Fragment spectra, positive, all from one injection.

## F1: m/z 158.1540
**dominant [30-100%]** 102.0918 [C5H12NO+ loss of C4H8]	158.1540 [C9H20NO+ (precursor)]
**intermediate [5-30%]** 57.0706 [C4H9+]
**minor [0-5%]** 58.0657 [C3H8N+]	59.0691	71.0860 [C5H11+ loss of C4H9NO]	72.0814 [C4H10N+ loss of C5H10O]	74.0605	84.9602	85.1016 [C6H13+ loss of C3H7NO]	90.9771	100.0675	102.9706	113.0600	116.1070	141.1468
Identity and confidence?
Ion C9H20NO+, likely [M+H]+ of C9H19NO; structure open. (p = 0.94). Retention time: 14.5 min.

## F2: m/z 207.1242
**dominant [30-100%]** 83.0611 [C4H7N2+]	124.0871 [C6H10N3+ loss of C4H5NO]	148.0870 [C8H10N3+ loss of C2H5NO]	165.1136 [C8H13N4+ loss of C2H2O]	207.1230 [C10H15N4O+ (precursor)]
**intermediate [5-30%]** 115.9634	125.0704 [C6H9N2O+ loss of C4H6N2]	137.0820 [C6H9N4+ loss of C4H6O]	166.0970 [C8H12N3O+ loss of C2H3N]	179.0923 [C8H11N4O+ loss of C2H4]
**minor [0-5%]** 84.0446 [C4H6NO+]	107.0605 [C6H7N2+]
Best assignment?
The ion is C10H15N4O+. (p = 0.95). Retention time: 14.4 min.

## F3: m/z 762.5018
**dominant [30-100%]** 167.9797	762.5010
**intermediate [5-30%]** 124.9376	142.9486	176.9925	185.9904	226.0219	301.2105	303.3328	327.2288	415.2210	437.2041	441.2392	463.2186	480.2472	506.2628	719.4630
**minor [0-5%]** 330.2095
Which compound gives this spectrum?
No annotation. Retention time: 14.5 min.

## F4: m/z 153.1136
**dominant [30-100%]** 110.0715 [C5H8N3+ loss of C2H5N]	111.0792	112.0872 [C5H10N3+ loss of C2H3N]	136.0869 [C7H10N3+ loss of NH3]	153.1135 [C7H13N4+ (precursor)]
**intermediate [5-30%]** 57.0579	60.0451	68.0504 [C4H6N+ loss of C3H7N3]	69.0455 [C3H5N2+ loss of C4H8N2]	70.0657 [C4H8N+ loss of C3H5N3]	71.0609 [C3H7N2+ loss of C4H6N2]	82.0529	83.0609 [C4H7N2+ loss of C3H6N2]	85.0765 [C4H9N2+ loss of C3H4N2]	95.0606 [C5H7N2+ loss of C2H6N2]	108.0811	111.0921 [C6H11N2+ loss of CH2N2]	124.0872 [C6H10N3+ loss of CH3N]
Which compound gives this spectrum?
The ion is C7H13N4+. (p = 1.00). Retention time: 14.3 min.

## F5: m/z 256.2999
**dominant [30-100%]** 256.2996 [C17H38N+ (precursor)]
**intermediate [5-30%]** 57.0706 [C4H9+]	71.0862 [C5H11+]	144.1746 [C9H22N+]
**minor [0-5%]** 56.9020	58.0660 [C3H8N+]	72.0811 [C4H10N+]	76.0388	100.1127 [C6H14N+]	144.1381
Annotation?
The ion is C17H38N+. Class: Organonitrogen compounds. (p = 1.00). Retention time: 14.3 min.

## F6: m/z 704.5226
**dominant [30-100%]** 57.0706 [C4H9+]	69.0705 [C5H9+]	71.0862 [C5H11+]	81.0704 [C6H9+]	83.0861 [C6H11+]	95.0860 [C7H11+]	563.5035 [C36H67O4+]
**intermediate [5-30%]** 55.0548 [C4H7+]	67.0549 [C5H7+]	79.0545 [C6H7+]	85.1018 [C6H13+]	97.1017 [C7H13+]	109.1015 [C8H13+]	121.1016 [C9H13+]	123.1169 [C9H15+]	135.1168 [C10H15+]	294.2777	303.3236
Annotation?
Level 3: PE 33:1 | C38H74NO8P | [M+H]+. Retention time: 14.4 min.

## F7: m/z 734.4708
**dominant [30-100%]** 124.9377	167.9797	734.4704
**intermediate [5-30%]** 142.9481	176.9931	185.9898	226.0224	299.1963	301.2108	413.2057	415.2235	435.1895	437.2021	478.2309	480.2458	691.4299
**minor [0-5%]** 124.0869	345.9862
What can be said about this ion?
No annotation. Retention time: 14.5 min.

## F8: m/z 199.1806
**dominant [30-100%]** 74.0970 [C4H12N+]
**intermediate [5-30%]** 72.0449 [C3H6NO+]	83.0861 [C6H11+]	100.0761 [C5H10NO+ loss of C6H13N]	199.1801 [C11H23N2O+ (precursor)]
**minor [0-5%]** 55.0550	82.9054	117.1018	172.8946
What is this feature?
Ion C11H23N2O+, likely [M+H]+ of C11H22N2O; structure open. (p = 0.96). Retention time: 14.4 min.
Ranked candidates for C11H22N2O [M+H]+: 3-cyclohexyl-1,1-diethylurea, CCN(CC)C(=O)NC1CCCCC1: 0.20; none of these: 0.80

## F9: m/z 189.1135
**dominant [30-100%]** 107.0607 [C6H7N2+ loss of C4H6N2]	148.0869 [C8H10N3+ loss of C2H3N]	189.1134 [C10H13N4+ (precursor)]
**intermediate [5-30%]** 66.0345 [C4H4N+]
**minor [0-5%]** 125.0711	168.0564
Identity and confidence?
The ion is C10H13N4+. (p = 1.00). Retention time: 14.4 min.

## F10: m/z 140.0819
**dominant [30-100%]** 58.0658 [C3H8N+ loss of C3H2N2O]	98.0717 [C4H8N3+ loss of C2H2O]	122.0715 [C6H8N3+ loss of H2O]
**intermediate [5-30%]** 57.0454 [C2H5N2+ loss of C4H5NO]	57.9354	58.0294 [C2H4NO+ loss of C4H6N2]	69.0341 [C4H5O+ loss of C2H5N3]	71.0610 [C3H7N2+ loss of C3H3NO]	82.0657 [C5H8N+ loss of CH2N2O]	84.0812 [C5H10N+ loss of CN2O]	97.0652	98.0968	99.0558 [C4H7N2O+ loss of C2H3N]	116.9725	140.0818 [C6H10N3O+ (precursor)]
**minor [0-5%]** 81.0452 [C4H5N2+ loss of C2H5NO]	99.0917	123.0561 [C6H7N2O+ loss of NH3]
Best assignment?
Ion C6H10N3O+, likely [M+H]+ of C6H9N3O; structure open. (p = 0.92). Retention time: 14.3 min.
Ranked candidates for C6H9N3O [M+H]+: N-(1-methylpyrazol-4-yl)acetamide, CC(=O)Nc1cnn(C)c1: 0.06; N-(2-methyl-1H-imidazol-5-yl)acetamide, CC(=O)Nc1cnc(C)[nH]1: 0.06; none of these: 0.88

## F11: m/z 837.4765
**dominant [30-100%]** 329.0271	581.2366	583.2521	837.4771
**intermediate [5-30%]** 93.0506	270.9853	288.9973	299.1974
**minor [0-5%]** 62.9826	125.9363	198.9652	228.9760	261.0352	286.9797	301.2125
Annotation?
Not annotated. Retention time: 14.4 min.

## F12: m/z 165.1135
**dominant [30-100%]** 83.0609 [C4H7N2+ loss of C4H6N2]	107.0607 [C6H7N2+ loss of C2H6N2]	124.0871 [C6H10N3+ loss of C2H3N]	148.0869 [C8H10N3+ loss of NH3]	165.1135 [C8H13N4+ (precursor)]
**intermediate [5-30%]** 59.0611 [C2H7N2+]	115.9643
**minor [0-5%]** 66.0345 [C4H4N+ loss of C4H9N3]	113.9639	116.9721	131.9753	133.9745
Which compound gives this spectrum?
The ion is C8H13N4+. (p = 1.00). Retention time: 14.5 min.

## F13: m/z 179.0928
**dominant [30-100%]** 95.0609 [C5H7N2+ loss of C3H4N2O]	137.0823 [C6H9N4+ loss of C2H2O]
**intermediate [5-30%]** 56.0138 [C2H2NO+]	68.0501 [C4H6N+]	179.0928 [C8H11N4O+ (precursor)]
**minor [0-5%]** 69.0453	96.0561	97.0401 [C4H5N2O+ loss of C4H6N2]	110.0717	120.0560 [C6H6N3+ loss of C2H5NO]	161.0822
Annotation?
The ion is C8H11N4O+. (p = 1.00). Retention time: 14.3 min.

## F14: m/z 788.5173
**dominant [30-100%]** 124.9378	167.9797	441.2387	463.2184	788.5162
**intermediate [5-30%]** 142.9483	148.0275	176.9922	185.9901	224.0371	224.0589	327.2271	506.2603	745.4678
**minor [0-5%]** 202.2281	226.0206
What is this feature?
Unassigned. Retention time: 14.5 min.

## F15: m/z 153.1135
**dominant [30-100%]** 57.0455 [C2H5N2+ loss of C5H8N2]	98.0717 [C4H8N3+ loss of C3H5N]
**intermediate [5-30%]** 57.0705 [C4H9+ loss of C3H4N4]	58.0658 [C3H8N+ loss of C4H5N3]	70.0660 [C4H8N+ loss of C3H5N3]	72.0450	95.0603 [C5H7N2+ loss of C2H6N2]	98.0966 [C6H12N+ loss of CHN3]	111.0812	111.0920 [C6H11N2+ loss of CH2N2]	112.0508	112.0875 [C5H10N3+ loss of C2H3N]	113.0710	136.0874 [C7H10N3+ loss of NH3]
Annotation?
The ion is C7H13N4+. (p = 0.97). Retention time: 14.4 min.
Ranked candidates for C7H12N4 [M+H]+: 4-ethyl-N,6-dimethyl-1,3,5-triazin-2-amine, CCc1nc(C)nc(NC)n1: 0.20; none of these: 0.80

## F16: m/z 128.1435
**dominant [30-100%]** 55.0549 [C4H7+ loss of C4H11N]	58.0658 [C3H8N+ loss of C5H10]	72.0814 [C4H10N+ loss of C4H8]	83.0860 [C6H11+ loss of C2H7N]	128.1435 [C8H18N+ (precursor)]
**intermediate [5-30%]** 57.0706 [C4H9+ loss of C4H9N]	58.0293	111.0917
**minor [0-5%]** 69.0702	70.0656 [C4H8N+ loss of C4H10]	86.0968 [C5H12N+ loss of C3H6]	95.9189	118.9676
Identity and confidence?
Ion C8H18N+, likely [M+H]+ of C8H17N; structure open. Class: Organonitrogen compounds. (p = 0.91). Retention time: 14.5 min.
Ranked candidates for C8H17N [M+H]+: N-ethylhex-2-en-1-amine, CCCC=CCNCC: 0.10; N,N,4-trimethylpent-3-en-1-amine, CC(C)=CCCN(C)C: 0.08; none of these: 0.82

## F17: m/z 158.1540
**dominant [30-100%]** 57.0706 [C4H9+]	102.0917 [C5H12NO+ loss of C4H8]	158.1540 [C9H20NO+ (precursor)]
**intermediate [5-30%]** 71.0862 [C5H11+ loss of C4H9NO]	85.1018 [C6H13+ loss of C3H7NO]
**minor [0-5%]** 55.0549	58.0657 [C3H8N+]	59.0612	72.0814 [C4H10N+ loss of C5H10O]	74.0605	87.0555	90.9768	113.0597	116.1070 [C6H14NO+ loss of C3H6]	146.8106
What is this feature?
Ion C9H20NO+, likely [M+H]+ of C9H19NO; structure open. (p = 0.93). Retention time: 14.3 min.

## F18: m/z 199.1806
**dominant [30-100%]** 74.0970 [C4H12N+]	100.0761 [C5H10NO+ loss of C6H13N]
**intermediate [5-30%]** 72.0449 [C3H6NO+]	199.1806 [C11H23N2O+ (precursor)]
**minor [0-5%]** 83.0863	117.1027
Annotation?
Ion C11H23N2O+, likely [M+H]+ of C11H22N2O; structure open. Class: Organic carbonic acids and derivatives. (p = 0.96). Retention time: 14.3 min.
Ranked candidates for C11H22N2O [M+H]+: 3-cyclohexyl-1,1-diethylurea, CCN(CC)C(=O)NC1CCCCC1: 0.20; none of these: 0.80

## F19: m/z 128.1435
**dominant [30-100%]** 58.0658 [C3H8N+ loss of C5H10]	83.0861 [C6H11+ loss of C2H7N]	128.1435 [C8H18N+ (precursor)]
**intermediate [5-30%]** 55.0550 [C4H7+ loss of C4H11N]	72.0814 [C4H10N+ loss of C4H8]	111.0920
**minor [0-5%]** 57.0706	58.0294	70.0658 [C4H8N+ loss of C4H10]	85.0654	86.0604	86.0972
Annotation?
Ion C8H18N+, likely [M+H]+ of C8H17N; structure open. Class: Organonitrogen compounds. (p = 0.91). Retention time: 14.4 min.
Ranked candidates for C8H17N [M+H]+: N-ethylhex-2-en-1-amine, CCCC=CCNCC: 0.10; N,N,4-trimethylpent-3-en-1-amine, CC(C)=CCCN(C)C: 0.08; none of these: 0.82

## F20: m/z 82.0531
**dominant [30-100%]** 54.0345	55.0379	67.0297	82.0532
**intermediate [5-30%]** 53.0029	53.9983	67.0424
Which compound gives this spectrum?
Unknown. Retention time: 14.3 min.

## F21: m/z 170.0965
**dominant [30-100%]** 170.0965 [C12H12N+ (precursor)]
**intermediate [5-30%]** 92.0500 [C6H6N+ loss of C6H6]	93.0578 [C6H7N+•]
**minor [0-5%]** 58.0658	59.0609	65.0391 [C5H5+]	69.0702	84.0448	98.0718	124.0874	143.0855 [C11H11+ loss of HCN]	153.0704 [C12H9+ loss of NH3]
What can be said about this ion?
The ion is C12H12N+. Class: Benzene and substituted derivatives. (p = 1.00). Retention time: 14.3 min.

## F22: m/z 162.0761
**dominant [30-100%]** 73.0290 [C3H5O2+ loss of C3H7NO2]	116.0708 [C5H10NO2+ loss of CH2O2]
**intermediate [5-30%]** 70.0658 [C4H8N+ loss of C2H4O4]
**minor [0-5%]** 121.0637	144.0663	162.0773 [C6H12NO4+ (precursor)]
What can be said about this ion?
The ion is C6H12NO4+. (p = 0.99). Retention time: 14.4 min.

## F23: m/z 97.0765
**dominant [30-100%]** 97.0765 [C5H9N2+ (precursor)]
**intermediate [5-30%]** 56.0502 [C3H6N+ loss of C2H3N]	70.0658 [C4H8N+ loss of HCN]	80.0501 [C5H6N+ loss of NH3]
**minor [0-5%]** 54.0345	55.0549 [C4H7+ loss of CH2N2]	57.0581	68.0501 [C4H6N+ loss of CH3N]	69.0455 [C3H5N2+ loss of C2H4]	82.0532
What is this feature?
The ion is C5H9N2+. (p = 1.00). Retention time: 14.4 min.

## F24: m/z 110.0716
**dominant [30-100%]** 110.0716 [C5H8N3+ (precursor)]
**intermediate [5-30%]** 68.0501 [C4H6N+ loss of CH2N2]	69.0454 [C3H5N2+ loss of C2H3N]
**minor [0-5%]** 56.0501 [C3H6N+ loss of C2H2N2]	66.0343	67.0296	83.0609 [C4H7N2+ loss of HCN]	93.0452 [C5H5N2+ loss of NH3]	93.0704
What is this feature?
The ion is C5H8N3+. (p = 1.00). Retention time: 14.3 min.

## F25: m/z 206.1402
**dominant [30-100%]** 83.0609 [C4H7N2+]	107.0606 [C6H7N2+ loss of C4H9N3]	124.0871 [C6H10N3+ loss of C4H6N2]	148.0870 [C8H10N3+ loss of C2H6N2]	165.1135 [C8H13N4+ loss of C2H3N]
**intermediate [5-30%]** 59.0611 [C2H7N2+]	66.0346 [C4H4N+]	116.0528	189.1127	206.1400 [C10H16N5+ (precursor)]
**minor [0-5%]** 58.0656	73.0287	88.0214	117.8803	125.0814	149.0822	164.8907	191.1432
What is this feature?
The ion is C10H16N5+. (p = 1.00). Retention time: 14.4 min.

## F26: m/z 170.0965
**dominant [30-100%]** 170.0964 [C12H12N+ (precursor)]
**intermediate [5-30%]** 92.0499 [C6H6N+ loss of C6H6]	93.0578 [C6H7N+•]
**minor [0-5%]** 58.0658	59.0609	114.1280	143.0857 [C11H11+ loss of HCN]	153.0695 [C12H9+ loss of NH3]
Which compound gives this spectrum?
The ion is C12H12N+. Class: Benzene and substituted derivatives. (p = 1.00). Retention time: 14.4 min.

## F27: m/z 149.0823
**dominant [30-100%]** 67.0297 [C3H3N2+ loss of C4H6N2]
**intermediate [5-30%]** 85.0765	108.0560 [C5H6N3+ loss of C2H3N]	108.0689 [C6H8N2+•]	121.0286	122.0716 [C6H8N3+ loss of HCN]	149.0836 [C7H9N4+ (precursor)]
**minor [0-5%]** 68.0503	71.0416	81.0453	91.0578	104.0166	132.0556	137.1240	137.8385	140.0816
What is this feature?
The ion is C7H9N4+. (p = 1.00). Retention time: 14.4 min.

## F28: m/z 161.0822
**dominant [30-100%]** 68.0501 [C4H6N+ loss of C4H3N3]	79.0297 [C4H3N2+ loss of C4H6N2]	93.0452 [C5H5N2+ loss of C3H4N2]	120.0559 [C6H6N3+ loss of C2H3N]	161.0824 [C8H9N4+ (precursor)]
**intermediate [5-30%]** 54.0345 [C3H4N+]	66.0343 [C4H4N+ loss of C4H5N3]	95.0607 [C5H7N2+ loss of C3H2N2]	96.0446	121.0636 [C6H7N3+•]	133.0647	134.0715 [C7H8N3+ loss of HCN]
**minor [0-5%]** 52.0189	67.0295 [C3H3N2+ loss of C5H6N2]	69.0450 [C3H5N2+ loss of C5H4N2]	119.0611 [C7H7N2+ loss of CH2N2]	132.0558 [C7H6N3+ loss of CH3N]	138.0654
What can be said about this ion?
The ion is C8H9N4+. (p = 1.00). Retention time: 14.3 min.

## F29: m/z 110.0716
**dominant [30-100%]** 110.0716 [C5H8N3+ (precursor)]
**intermediate [5-30%]** 68.0501 [C4H6N+ loss of CH2N2]	69.0454 [C3H5N2+ loss of C2H3N]	93.0703
**minor [0-5%]** 56.0502 [C3H6N+ loss of C2H2N2]	66.0344	67.0549	69.0704	82.0657	83.0609 [C4H7N2+ loss of HCN]	91.0546	93.0454 [C5H5N2+ loss of NH3]	94.0658	95.0496	95.0734	108.0811
What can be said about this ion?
The ion is C5H8N3+. (p = 1.00). Retention time: 14.4 min.

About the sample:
Organism or sample type: Escherichia coli
Mass spectrometer: Q Exactive HF
Preparation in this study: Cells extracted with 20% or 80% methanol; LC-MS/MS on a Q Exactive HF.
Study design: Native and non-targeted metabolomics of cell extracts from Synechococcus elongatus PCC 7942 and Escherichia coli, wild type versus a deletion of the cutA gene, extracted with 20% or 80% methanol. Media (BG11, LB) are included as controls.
Run details: genotype: cutA deletion; extract: 20% methanol
Dataset: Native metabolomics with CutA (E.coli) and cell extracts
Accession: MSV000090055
